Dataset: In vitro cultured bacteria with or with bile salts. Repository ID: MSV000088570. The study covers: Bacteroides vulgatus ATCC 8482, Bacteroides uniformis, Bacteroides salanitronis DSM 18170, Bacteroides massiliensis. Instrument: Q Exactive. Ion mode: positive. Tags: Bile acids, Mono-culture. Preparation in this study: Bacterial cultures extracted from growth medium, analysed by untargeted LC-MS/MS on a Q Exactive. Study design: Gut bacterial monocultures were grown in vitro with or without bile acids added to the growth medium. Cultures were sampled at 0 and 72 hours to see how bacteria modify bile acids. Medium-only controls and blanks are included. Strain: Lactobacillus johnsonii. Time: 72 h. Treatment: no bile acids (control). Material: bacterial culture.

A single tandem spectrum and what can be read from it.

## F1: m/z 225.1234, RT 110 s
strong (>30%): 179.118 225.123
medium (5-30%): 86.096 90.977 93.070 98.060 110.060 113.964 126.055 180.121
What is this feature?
Ion C11H17N2O3+, likely [M+H]+ of C11H16N2O3; structure open.
Fragment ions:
225.123: C11H17N2O3+ precursor
179.118: C10H15N2O+
126.055: C6H8NO2+
110.060: C6H8NO+
98.060: C5H8NO+
93.070: C7H9+
86.096: C5H12N+
